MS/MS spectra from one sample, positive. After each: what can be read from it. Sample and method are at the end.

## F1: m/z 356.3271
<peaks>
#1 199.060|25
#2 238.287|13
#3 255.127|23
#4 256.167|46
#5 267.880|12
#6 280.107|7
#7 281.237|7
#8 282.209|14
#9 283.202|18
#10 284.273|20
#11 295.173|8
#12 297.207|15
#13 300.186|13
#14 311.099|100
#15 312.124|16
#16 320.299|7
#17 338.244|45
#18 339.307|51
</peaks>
No confident match or formula. tR 802 s.

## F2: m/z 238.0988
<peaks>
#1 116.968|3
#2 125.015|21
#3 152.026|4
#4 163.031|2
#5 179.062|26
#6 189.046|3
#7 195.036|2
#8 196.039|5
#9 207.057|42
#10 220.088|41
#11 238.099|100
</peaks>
Putatively Ketamine (C13H16ClNO, [M+H]+): CNC1(c2ccccc2Cl)CCCCC1=O. tR 804 s.
Peaks: 125.015 = C7H6Cl+ chlorobenzyl; 152.026 = C8H7ClN+ (loss of C5H10O); 163.031 = C10H8Cl+ (loss of C3H9NO); 179.062 = C11H12Cl+ (loss of C2H5NO); 189.046 = C12H10Cl+ (loss of CH7NO); 207.057 = C12H12ClO+ (loss of CH5N); 220.088 = C13H15ClN+ (loss of H2O); 238.099 = precursor

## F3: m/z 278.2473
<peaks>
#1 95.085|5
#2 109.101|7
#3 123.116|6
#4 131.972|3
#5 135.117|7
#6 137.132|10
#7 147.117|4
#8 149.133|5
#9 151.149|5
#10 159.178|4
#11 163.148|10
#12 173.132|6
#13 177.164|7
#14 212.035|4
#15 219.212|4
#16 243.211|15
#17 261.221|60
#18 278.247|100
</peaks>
Composition C18H32NO+; not identified further. Estimated probability 0.98. tR 811 s.
Peaks: 95.085 = C7H11+ (loss of C11H21NO); 109.101 = C8H13+ (loss of C10H19NO); 123.116 = C9H15+ (loss of C9H17NO); 135.117 = C10H15+ (loss of C8H17NO); 137.132 = C10H17+ (loss of C8H15NO); 147.117 = C11H15+ (loss of C7H17NO); 149.133 = C11H17+ (loss of C7H15NO); 151.149 = C11H19+ (loss of C7H13NO); 163.148 = C12H19+ (loss of C6H13NO); 177.164 = C13H21+ (loss of C5H11NO); 243.211 = C18H27+ (loss of H2O + NH3); 261.221 = C18H29O+ (loss of NH3); 278.247 = precursor

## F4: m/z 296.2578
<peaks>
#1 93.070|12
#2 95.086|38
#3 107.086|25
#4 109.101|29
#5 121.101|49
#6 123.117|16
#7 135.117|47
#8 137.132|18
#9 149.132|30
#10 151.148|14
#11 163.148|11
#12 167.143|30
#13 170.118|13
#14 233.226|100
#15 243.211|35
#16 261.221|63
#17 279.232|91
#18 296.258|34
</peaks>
Composition C18H34NO2+; not identified further. Estimated probability 1.00. tR 825 s.
Peaks: 93.070 = C7H9+; 95.086 = C7H11+; 107.086 = C8H11+ (loss of C10H23NO2); 109.101 = C8H13+ (loss of C10H21NO2); 121.101 = C9H13+ (loss of C9H21NO2); 123.117 = C9H15+ (loss of C9H19NO2); 135.117 = C10H15+ (loss of C8H19NO2); 137.132 = C10H17+ (loss of C8H17NO2); 149.132 = C11H17+ (loss of C7H17NO2); 151.148 = C11H19+ (loss of C7H15NO2); 163.148 = C12H19+ (loss of C6H15NO2); 167.143 = C11H19O+ (loss of C7H15NO); 170.118 = C9H16NO2+ (loss of C9H18); 233.226 = C17H29+ (loss of CH5NO2); 243.211 = C18H27+ (loss of 2 H2O + NH3); 261.221 = C18H29O+ (loss of H2O + NH3); 279.232 = C18H31O2+ (loss of NH3); 296.258 = precursor

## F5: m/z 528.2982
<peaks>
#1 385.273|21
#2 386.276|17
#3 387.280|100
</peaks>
No annotation. tR 891 s.

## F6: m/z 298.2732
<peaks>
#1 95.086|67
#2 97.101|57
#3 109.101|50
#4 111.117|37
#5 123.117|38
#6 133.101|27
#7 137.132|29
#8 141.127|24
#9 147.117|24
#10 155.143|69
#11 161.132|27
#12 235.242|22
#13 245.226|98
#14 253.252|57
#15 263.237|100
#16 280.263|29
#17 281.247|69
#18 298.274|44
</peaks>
Composition C18H36NO2+; not identified further. Class: Fatty Acyls. Estimated probability 1.00. tR 944 s.
Chance of each structure for C18H35NO2 [M+H]+: CCCCCCCCCC(=O)CCCCCCCC(N)=O (in silico): 13%; 10-oxooctadecanamide, CCCCCCCCC(=O)CCCCCCCCC(N)=O: 3%; something else: 84%
Peaks: 95.086 = C7H11+; 97.101 = C7H13+; 109.101 = C8H13+ (loss of C10H23NO2); 111.117 = C8H15+ (loss of C10H21NO2); 123.117 = C9H15+ (loss of C9H21NO2); 133.101 = C10H13+ (loss of C8H23NO2); 137.132 = C10H17+ (loss of C8H19NO2); 141.127 = C9H17O+ (loss of C9H19NO); 147.117 = C11H15+ (loss of C7H21NO2); 155.143 = C10H19O+ (loss of C8H17NO); 161.132 = C12H17+ (loss of C6H19NO2); 235.242 = C17H31+ (loss of CH5NO2); 245.226 = C18H29+ (loss of 2 H2O + NH3); 253.252 = C17H33O+ (loss of CH3NO); 263.237 = C18H31O+ (loss of H2O + NH3); 280.263 = C18H34NO+ (loss of H2O); 281.247 = C18H33O2+ (loss of NH3); 298.274 = precursor

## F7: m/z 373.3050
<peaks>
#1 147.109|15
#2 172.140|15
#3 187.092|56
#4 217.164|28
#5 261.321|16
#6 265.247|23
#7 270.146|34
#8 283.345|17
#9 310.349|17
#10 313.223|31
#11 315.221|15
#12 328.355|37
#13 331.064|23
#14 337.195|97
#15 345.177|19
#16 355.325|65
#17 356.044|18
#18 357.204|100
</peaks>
No annotation. tR 956 s.

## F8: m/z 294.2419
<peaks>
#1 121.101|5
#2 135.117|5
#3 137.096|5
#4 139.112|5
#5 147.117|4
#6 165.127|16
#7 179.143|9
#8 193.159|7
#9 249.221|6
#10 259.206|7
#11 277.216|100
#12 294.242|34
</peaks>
Composition C18H32NO2+; not identified further. Estimated probability 1.00. tR 963 s.
Peaks: 121.101 = C9H13+ (loss of C9H19NO2); 135.117 = C10H15+ (loss of C8H17NO2); 137.096 = C9H13O+ (loss of C9H19NO); 139.112 = C9H15O+ (loss of C9H17NO); 147.117 = C11H15+ (loss of C7H17NO2); 165.127 = C11H17O+ (loss of C7H15NO); 179.143 = C12H19O+ (loss of C6H13NO); 193.159 = C13H21O+ (loss of C5H11NO); 249.221 = C17H29O+ (loss of CH3NO); 259.206 = C18H27O+ (loss of H2O + NH3); 277.216 = C18H29O2+ (loss of NH3); 294.242 = precursor

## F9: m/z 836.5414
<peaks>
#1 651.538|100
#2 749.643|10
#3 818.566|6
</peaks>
phosphatidylserine; PS 40:6; C46H78NO10P; [M+H]+. Only the total of carbons and double bonds is known. tR 980 s.

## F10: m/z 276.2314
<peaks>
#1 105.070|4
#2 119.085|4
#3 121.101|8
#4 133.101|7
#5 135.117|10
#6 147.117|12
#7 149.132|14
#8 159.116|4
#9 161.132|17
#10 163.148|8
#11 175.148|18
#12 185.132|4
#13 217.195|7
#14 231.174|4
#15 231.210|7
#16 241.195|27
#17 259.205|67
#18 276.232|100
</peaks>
Composition C18H30NO+; not identified further. Estimated probability 0.98. tR 1024 s.
Peaks: 105.070 = C8H9+ (loss of C10H21NO); 119.085 = C9H11+ (loss of C9H19NO); 121.101 = C9H13+ (loss of C9H17NO); 133.101 = C10H13+ (loss of C8H17NO); 135.117 = C10H15+ (loss of C8H15NO); 147.117 = C11H15+ (loss of C7H15NO); 149.132 = C11H17+ (loss of C7H13NO); 159.116 = C12H15+ (loss of C6H15NO); 161.132 = C12H17+ (loss of C6H13NO); 163.148 = C12H19+ (loss of C6H11NO); 175.148 = C13H19+ (loss of C5H11NO); 217.195 = C16H25+ (loss of C2H5NO); 231.174 = C16H23O+ (loss of C2H7N); 231.210 = C17H27+ (loss of CH3NO); 241.195 = C18H25+ (loss of H2O + NH3); 259.205 = C18H27O+ (loss of NH3); 276.232 = precursor

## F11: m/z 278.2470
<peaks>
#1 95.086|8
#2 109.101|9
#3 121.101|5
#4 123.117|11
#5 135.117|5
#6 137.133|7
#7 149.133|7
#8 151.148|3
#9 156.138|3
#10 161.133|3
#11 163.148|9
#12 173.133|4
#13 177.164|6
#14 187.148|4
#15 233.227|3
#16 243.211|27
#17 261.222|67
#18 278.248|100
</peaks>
Composition C18H32NO+; not identified further. Estimated probability 0.98. tR 1060 s.
Peaks: 95.086 = C7H11+ (loss of C11H21NO); 109.101 = C8H13+ (loss of C10H19NO); 121.101 = C9H13+ (loss of C9H19NO); 123.117 = C9H15+ (loss of C9H17NO); 135.117 = C10H15+ (loss of C8H17NO); 137.133 = C10H17+ (loss of C8H15NO); 149.133 = C11H17+ (loss of C7H15NO); 151.148 = C11H19+ (loss of C7H13NO); 156.138 = C9H18NO+ (loss of C9H14); 161.133 = C12H17+ (loss of C6H15NO); 163.148 = C12H19+ (loss of C6H13NO); 177.164 = C13H21+ (loss of C5H11NO); 233.227 = C17H29+ (loss of CH3NO); 243.211 = C18H27+ (loss of H2O + NH3); 261.222 = C18H29O+ (loss of NH3); 278.248 = precursor

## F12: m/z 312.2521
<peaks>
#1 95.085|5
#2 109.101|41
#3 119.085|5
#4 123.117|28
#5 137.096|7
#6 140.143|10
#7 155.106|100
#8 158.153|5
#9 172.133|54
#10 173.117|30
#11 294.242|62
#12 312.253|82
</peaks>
C18H34NO3+; most likely C18H33NO3 as [M+H]+. No structure assigned. Estimated probability 0.85. tR 1075 s.
Peaks: 95.085 = C7H11+; 109.101 = C8H13+; 119.085 = C9H11+ (loss of C9H23NO3); 123.117 = C9H15+ (loss of C9H19NO3); 137.096 = C9H13O+ (loss of C9H21NO2); 140.143 = C9H18N+ (loss of C9H16O3); 155.106 = C9H15O2+ (loss of C9H19NO); 158.153 = C9H20NO+ (loss of C9H14O2); 172.133 = C9H18NO2+ (loss of C9H16O); 173.117 = C9H17O3+ (loss of C9H17N); 294.242 = C18H32NO2+ (loss of H2O); 312.253 = precursor

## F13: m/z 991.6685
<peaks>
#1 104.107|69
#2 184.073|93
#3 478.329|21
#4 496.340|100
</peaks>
Composition C48H101N2O14P2+; not identified further. Class: Glycerophospholipids. Estimated probability 0.99. tR 1083 s.
Peaks: 104.107 = C5H14NO+; 184.073 = C5H15NO4P+

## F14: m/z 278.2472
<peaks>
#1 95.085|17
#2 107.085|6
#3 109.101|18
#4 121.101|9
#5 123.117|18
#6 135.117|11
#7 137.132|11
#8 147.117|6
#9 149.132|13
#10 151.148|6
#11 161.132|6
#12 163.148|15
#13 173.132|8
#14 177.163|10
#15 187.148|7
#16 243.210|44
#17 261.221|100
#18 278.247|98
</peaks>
Composition C18H32NO+; not identified further. Estimated probability 0.98. tR 1119 s.
Peaks: 95.085 = C7H11+ (loss of C11H21NO); 107.085 = C8H11+ (loss of C10H21NO); 109.101 = C8H13+ (loss of C10H19NO); 121.101 = C9H13+ (loss of C9H19NO); 123.117 = C9H15+ (loss of C9H17NO); 135.117 = C10H15+ (loss of C8H17NO); 137.132 = C10H17+ (loss of C8H15NO); 147.117 = C11H15+ (loss of C7H17NO); 149.132 = C11H17+ (loss of C7H15NO); 151.148 = C11H19+ (loss of C7H13NO); 161.132 = C12H17+ (loss of C6H15NO); 163.148 = C12H19+ (loss of C6H13NO); 177.163 = C13H21+ (loss of C5H11NO); 243.210 = C18H27+ (loss of H2O + NH3); 261.221 = C18H29O+ (loss of NH3); 278.247 = precursor

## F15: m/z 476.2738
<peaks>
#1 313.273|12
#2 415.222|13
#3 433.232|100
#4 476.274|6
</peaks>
Lipid LPE 16:0 (C21H44NO7P, [M+Na]+), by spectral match. Belongs to lysophosphatidylethanolamine. tR 1126 s.
Peaks: 313.273 = C19H37O3+ (loss of C2H7NNaO4P); 415.222 = C19H37NaO6P+ (loss of C2H7NO); 433.232 = C19H39NaO7P+ (loss of C2H5N); 476.274 = precursor

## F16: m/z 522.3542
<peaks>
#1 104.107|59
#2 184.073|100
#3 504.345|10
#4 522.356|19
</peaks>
LPC 18:1, C26H52NO7P, [M+H]+; lysophosphatidylcholine by its class-specific fragments. Double-bond position and branching are not determined. tR 1149 s.
Peaks: 104.107 = C5H14NO+; 184.073 = C5H15NO4P+; 504.345 = C26H51NO6P+ (loss of H2O); 522.356 = precursor

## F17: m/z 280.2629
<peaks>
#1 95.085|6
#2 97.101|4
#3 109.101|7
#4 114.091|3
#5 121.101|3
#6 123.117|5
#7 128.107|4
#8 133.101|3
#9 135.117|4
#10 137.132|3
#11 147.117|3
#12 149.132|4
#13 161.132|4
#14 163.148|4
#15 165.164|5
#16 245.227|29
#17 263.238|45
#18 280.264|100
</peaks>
Composition C18H34NO+; not identified further. Estimated probability 1.00. tR 1176 s.
Peaks: 95.085 = C7H11+ (loss of C11H23NO); 97.101 = C7H13+ (loss of C11H21NO); 109.101 = C8H13+ (loss of C10H21NO); 114.091 = C6H12NO+ (loss of C12H22); 121.101 = C9H13+ (loss of C9H21NO); 123.117 = C9H15+ (loss of C9H19NO); 128.107 = C7H14NO+ (loss of C11H20); 133.101 = C10H13+ (loss of C8H21NO); 135.117 = C10H15+ (loss of C8H19NO); 137.132 = C10H17+ (loss of C8H17NO); 147.117 = C11H15+ (loss of C7H19NO); 149.132 = C11H17+ (loss of C7H17NO); 163.148 = C12H19+ (loss of C6H15NO); 165.164 = C12H21+ (loss of C6H13NO); 245.227 = C18H29+ (loss of H2O + NH3); 263.238 = C18H31O+ (loss of NH3); 280.264 = precursor

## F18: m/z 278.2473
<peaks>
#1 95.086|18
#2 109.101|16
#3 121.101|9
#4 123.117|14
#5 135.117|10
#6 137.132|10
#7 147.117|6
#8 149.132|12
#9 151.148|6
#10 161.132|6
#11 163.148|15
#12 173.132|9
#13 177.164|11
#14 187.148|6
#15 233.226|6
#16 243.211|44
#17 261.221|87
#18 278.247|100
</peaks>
Composition C18H32NO+; not identified further. Estimated probability 0.98. tR 1181 s.
Peaks: 95.086 = C7H11+ (loss of C11H21NO); 109.101 = C8H13+ (loss of C10H19NO); 121.101 = C9H13+ (loss of C9H19NO); 123.117 = C9H15+ (loss of C9H17NO); 135.117 = C10H15+ (loss of C8H17NO); 137.132 = C10H17+ (loss of C8H15NO); 147.117 = C11H15+ (loss of C7H17NO); 149.132 = C11H17+ (loss of C7H15NO); 151.148 = C11H19+ (loss of C7H13NO); 161.132 = C12H17+ (loss of C6H15NO); 163.148 = C12H19+ (loss of C6H13NO); 177.164 = C13H21+ (loss of C5H11NO); 233.226 = C17H29+ (loss of CH3NO); 243.211 = C18H27+ (loss of H2O + NH3); 261.221 = C18H29O+ (loss of NH3); 278.247 = precursor

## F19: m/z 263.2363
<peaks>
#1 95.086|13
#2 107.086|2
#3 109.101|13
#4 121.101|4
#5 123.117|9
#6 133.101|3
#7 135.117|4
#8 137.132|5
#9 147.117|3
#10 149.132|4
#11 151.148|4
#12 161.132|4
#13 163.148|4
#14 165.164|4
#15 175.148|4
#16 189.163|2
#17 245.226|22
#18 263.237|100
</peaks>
Composition C18H31O+; not identified further. Class: Fatty Acyls. Estimated probability 1.00. tR 1242 s.
Peaks: 95.086 = C7H11+ (loss of C11H20O); 107.086 = C8H11+ (loss of C10H20O); 109.101 = C8H13+ (loss of C10H18O); 121.101 = C9H13+ (loss of C9H18O); 123.117 = C9H15+ (loss of C9H16O); 133.101 = C10H13+ (loss of C8H18O); 135.117 = C10H15+ (loss of C8H16O); 137.132 = C10H17+ (loss of C8H14O); 147.117 = C11H15+ (loss of C7H16O); 149.132 = C11H17+ (loss of C7H14O); 151.148 = C11H19+ (loss of C7H12O); 161.132 = C12H17+ (loss of C6H14O); 163.148 = C12H19+ (loss of C6H12O); 165.164 = C12H21+ (loss of C6H10O); 175.148 = C13H19+ (loss of C5H12O); 189.163 = C14H21+ (loss of C4H10O); 245.226 = C18H29+ (loss of H2O); 263.237 = precursor

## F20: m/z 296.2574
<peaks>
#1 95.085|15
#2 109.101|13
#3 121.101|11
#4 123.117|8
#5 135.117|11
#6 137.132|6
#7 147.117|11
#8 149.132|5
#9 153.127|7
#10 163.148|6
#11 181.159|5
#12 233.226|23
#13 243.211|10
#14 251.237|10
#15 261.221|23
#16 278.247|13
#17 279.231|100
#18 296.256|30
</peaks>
Composition C18H34NO2+; not identified further. Estimated probability 1.00. tR 1306 s.
Peaks: 95.085 = C7H11+; 109.101 = C8H13+ (loss of C10H21NO2); 121.101 = C9H13+ (loss of C9H21NO2); 123.117 = C9H15+ (loss of C9H19NO2); 135.117 = C10H15+ (loss of C8H19NO2); 137.132 = C10H17+ (loss of C8H17NO2); 147.117 = C11H15+ (loss of C7H19NO2); 149.132 = C11H17+ (loss of C7H17NO2); 153.127 = C10H17O+ (loss of C8H17NO); 163.148 = C12H19+ (loss of C6H15NO2); 181.159 = C12H21O+ (loss of C6H13NO); 233.226 = C17H29+ (loss of CH5NO2); 243.211 = C18H27+ (loss of 2 H2O + NH3); 251.237 = C17H31O+ (loss of CH3NO); 261.221 = C18H29O+ (loss of H2O + NH3); 278.247 = C18H32NO+ (loss of H2O); 279.231 = C18H31O2+ (loss of NH3); 296.256 = precursor

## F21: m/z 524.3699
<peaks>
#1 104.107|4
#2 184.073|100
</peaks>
Composition C26H55NO7P+; not identified further. Estimated probability 1.00. tR 1315 s.
Peaks: 104.107 = C5H14NO+; 184.073 = C5H15NO4P+

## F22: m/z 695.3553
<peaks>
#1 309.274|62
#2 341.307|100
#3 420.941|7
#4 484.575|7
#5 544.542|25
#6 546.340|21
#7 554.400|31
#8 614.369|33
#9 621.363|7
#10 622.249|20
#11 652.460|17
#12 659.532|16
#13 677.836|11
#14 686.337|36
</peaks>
Unknown. tR 1339 s.

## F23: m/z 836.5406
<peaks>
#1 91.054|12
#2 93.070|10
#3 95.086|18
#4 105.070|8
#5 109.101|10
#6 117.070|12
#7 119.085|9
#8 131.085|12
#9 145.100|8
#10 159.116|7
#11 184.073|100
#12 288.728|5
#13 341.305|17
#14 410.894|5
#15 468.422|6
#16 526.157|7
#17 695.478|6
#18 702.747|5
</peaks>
[M+H]+ of PS 40:6, C46H78NO10P. Estimated probability 1.00. tR 1375 s.
Peaks: 91.054 = C7H7+; 93.070 = C7H9+; 95.086 = C7H11+; 105.070 = C8H9+; 109.101 = C8H13+; 117.070 = C9H9+; 119.085 = C9H11+; 131.085 = C10H11+; 184.073 = C5H15NO4P+; 341.305 = C21H41O3+; 695.478 = C43H68O5P+ (loss of C3H11NO5)

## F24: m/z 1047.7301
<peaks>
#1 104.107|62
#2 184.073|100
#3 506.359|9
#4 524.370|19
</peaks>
Composition C52H109N2O14P2+; not identified further. Class: Glycerophospholipids. Estimated probability 0.99. tR 1387 s.
Peaks: 104.107 = C5H14NO+; 184.073 = C5H15NO4P+; 506.359 = C26H53NO6P+

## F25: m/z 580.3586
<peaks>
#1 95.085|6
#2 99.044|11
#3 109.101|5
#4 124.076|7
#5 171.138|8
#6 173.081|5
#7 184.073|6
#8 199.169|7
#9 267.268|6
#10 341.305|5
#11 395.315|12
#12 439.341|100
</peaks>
Composition C28H55NO9P+; not identified further. Estimated probability 0.99. tR 1411 s.
Peaks: 95.085 = C7H11+; 99.044 = C5H7O2+; 109.101 = C8H13+; 124.076 = C7H10NO+; 171.138 = C10H19O2+; 173.081 = C8H13O4+; 184.073 = C5H15NO4P+; 199.169 = C12H23O2+; 267.268 = C18H35O+; 341.305 = C21H41O3+; 395.315 = C24H43O4+ (loss of C4H12NO5P); 439.341 = C26H47O5+ (loss of C2H8NO4P)

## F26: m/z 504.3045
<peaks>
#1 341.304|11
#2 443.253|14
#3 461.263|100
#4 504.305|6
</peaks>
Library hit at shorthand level: LPE 18:0 | C23H48NO7P | [M+Na]+. The spectrum gives chain length, not branching or attachment site. Class: lysophosphatidylethanolamine. tR 1417 s.
Peaks: 341.304 = C21H41O3+ (loss of C2H7NNaO4P); 443.253 = C21H41NaO6P+ (loss of C2H7NO); 461.263 = C21H43NaO7P+ (loss of C2H5N); 504.305 = precursor

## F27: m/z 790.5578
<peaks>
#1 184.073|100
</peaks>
C42H81NO10P+; most likely C42H80NO10P as [M+H]+. No structure assigned. Class: Glycerophospholipids. Estimated probability 0.92. tR 1475 s.
Peaks: 184.073 = C5H15NO4P+

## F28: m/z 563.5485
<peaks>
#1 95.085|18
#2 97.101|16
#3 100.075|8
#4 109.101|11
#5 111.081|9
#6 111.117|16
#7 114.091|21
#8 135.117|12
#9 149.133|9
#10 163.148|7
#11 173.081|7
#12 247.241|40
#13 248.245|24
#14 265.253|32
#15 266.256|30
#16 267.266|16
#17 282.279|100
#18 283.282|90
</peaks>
Composition C36H71N2O2+; not identified further. Estimated probability 1.00. tR 1496 s.
Peaks: 95.085 = C7H11+; 97.101 = C7H13+; 100.075 = C5H10NO+; 109.101 = C8H13+; 111.081 = C7H11O+; 111.117 = C8H15+; 114.091 = C6H12NO+; 135.117 = C10H15+; 149.133 = C11H17+; 163.148 = C12H19+; 247.241 = C18H31+; 265.253 = C18H33O+; 282.279 = C18H36NO+

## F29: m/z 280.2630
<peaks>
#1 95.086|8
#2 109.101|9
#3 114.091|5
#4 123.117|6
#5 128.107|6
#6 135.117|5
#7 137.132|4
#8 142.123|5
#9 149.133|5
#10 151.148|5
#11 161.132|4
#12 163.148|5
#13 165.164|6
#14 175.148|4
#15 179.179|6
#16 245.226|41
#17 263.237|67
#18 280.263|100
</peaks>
Composition C18H34NO+; not identified further. Estimated probability 1.00. tR 1502 s.
Peaks: 95.086 = C7H11+ (loss of C11H23NO); 109.101 = C8H13+ (loss of C10H21NO); 114.091 = C6H12NO+ (loss of C12H22); 123.117 = C9H15+ (loss of C9H19NO); 128.107 = C7H14NO+ (loss of C11H20); 135.117 = C10H15+ (loss of C8H19NO); 137.132 = C10H17+ (loss of C8H17NO); 142.123 = C8H16NO+ (loss of C10H18); 149.133 = C11H17+ (loss of C7H17NO); 151.148 = C11H19+ (loss of C7H15NO); 163.148 = C12H19+ (loss of C6H15NO); 165.164 = C12H21+ (loss of C6H13NO); 179.179 = C13H23+ (loss of C5H11NO); 245.226 = C18H29+ (loss of H2O + NH3); 263.237 = C18H31O+ (loss of NH3); 280.263 = precursor

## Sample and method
Organism or sample type: Mus musculus
Instrument: LTQ Orbitrap Velos
Preparation in this study: MPLEx chloroform/methanol extraction of homogenized cortex, lipid phase analysed by reversed-phase LC-MS/MS (C18 HSS T3 150 mm column), positive mode, LTQ Orbitrap Velos.
Method: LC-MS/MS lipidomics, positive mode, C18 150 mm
Extract: MPLEx chloroform/methanol, lipid phase
Time: 1 days
Strain: C57BL/6J
Material: brain cortex
Treatment: West Nile virus E218A mutant
Study: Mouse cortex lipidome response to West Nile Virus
